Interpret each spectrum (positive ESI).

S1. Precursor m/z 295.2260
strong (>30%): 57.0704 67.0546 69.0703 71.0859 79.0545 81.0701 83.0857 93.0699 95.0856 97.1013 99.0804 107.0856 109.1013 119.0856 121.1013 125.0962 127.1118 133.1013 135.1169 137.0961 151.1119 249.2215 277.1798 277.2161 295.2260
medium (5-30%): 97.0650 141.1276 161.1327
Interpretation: Composition C18H31O3+; not identified further. Class: Fatty Acyls. RT 242 s.
Peaks: 295.2260 C18H31O3+ (precursor); 277.2161 C18H29O2+ loss of H2O; 249.2215 C17H29O+ loss of CH2O2; 161.1327 C12H17+ loss of C6H14O3; 151.1119 C10H15O+ loss of C8H16O2; 141.1276 C9H17O+ loss of C9H14O2; 137.0961 C9H13O+ loss of C9H18O2; 135.1169 C10H15+ loss of C8H16O3; 133.1013 C10H13+ loss of C8H18O3; 127.1118 C8H15O+ loss of C10H16O2; 125.0962 C8H13O+ loss of C10H18O2; 121.1013 C9H13+ loss of C9H18O3; 119.0856 C9H11+ loss of C9H20O3; 109.1013 C8H13+ loss of C10H18O3; 107.0856 C8H11+ loss of C10H20O3; 99.0804 C6H11O+ loss of C12H20O2; 97.1013 C7H13+ loss of C11H18O3; 97.0650 C6H9O+ loss of C12H22O2; 95.0856 C7H11+; 93.0699 C7H9+; 83.0857 C6H11+; 81.0701 C6H9+; 79.0545 C6H7+; 71.0859 C5H11+; 69.0703 C5H9+; 67.0546 C5H7+; 57.0704 C4H9+

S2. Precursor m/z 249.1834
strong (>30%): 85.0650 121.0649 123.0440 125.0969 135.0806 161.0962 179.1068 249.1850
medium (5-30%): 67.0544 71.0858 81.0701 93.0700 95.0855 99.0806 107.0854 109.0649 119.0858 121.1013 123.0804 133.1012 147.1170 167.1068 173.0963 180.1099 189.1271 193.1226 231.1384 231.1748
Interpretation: Composition C16H25O2+; not identified further. RT 243 s.
Peaks: 249.1850 C16H25O2+ (precursor); 231.1748 C16H23O+ loss of H2O; 193.1226 C12H17O2+ loss of C4H8; 189.1271 C13H17O+ loss of C3H8O; 179.1068 C11H15O2+ loss of C5H10; 167.1068 C10H15O2+ loss of C6H10; 161.0962 C11H13O+ loss of C5H12O; 147.1170 C11H15+ loss of C5H10O2; 135.0806 C9H11O+ loss of C7H14O; 133.1012 C10H13+ loss of C6H12O2; 125.0969 C8H13O+ loss of C8H12O; 123.0440 C7H7O2+ loss of C9H18; 121.1013 C9H13+ loss of C7H12O2; 121.0649 C8H9O+ loss of C8H16O; 119.0858 C9H11+ loss of C7H14O2; 109.0649 C7H9O+ loss of C9H16O; 107.0854 C8H11+ loss of C8H14O2; 99.0806 C6H11O+ loss of C10H14O; 95.0855 C7H11+ loss of C9H14O2; 93.0700 C7H9+ loss of C9H16O2; 85.0650 C5H9O+ loss of C11H16O; 81.0701 C6H9+ loss of C10H16O2; 71.0858 C5H11+ loss of C11H14O2; 67.0544 C5H7+ loss of C11H18O2

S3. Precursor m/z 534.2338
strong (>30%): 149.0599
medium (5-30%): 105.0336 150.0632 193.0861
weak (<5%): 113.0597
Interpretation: Ion C27H36NO10+, likely [M+NH4]+ of C27H32O10; structure open. Class: Benzene and substituted derivatives. RT 241 s.
Candidates for C27H32O10 [M+NH4]+, with the chance of each: O=C(CCCC(=O)OCCOCCOC(=O)c1ccccc1)OCCOCCOC(=O)c1ccccc1 (in silico): 0.20; something else: 0.80
Peaks: 193.0861 C11H13O3+; 149.0599 C9H9O2+; 113.0597 C6H9O2+; 105.0336 C7H5O+

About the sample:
Organism or sample type: Homo sapiens
Acquired on: Q Exactive
Study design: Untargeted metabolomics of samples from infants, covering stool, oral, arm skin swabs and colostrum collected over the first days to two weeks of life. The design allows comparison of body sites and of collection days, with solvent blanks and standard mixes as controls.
Material: oral cavity swab
Method: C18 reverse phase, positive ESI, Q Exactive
Extract: ethanol-water (9:1)
Time: day 14
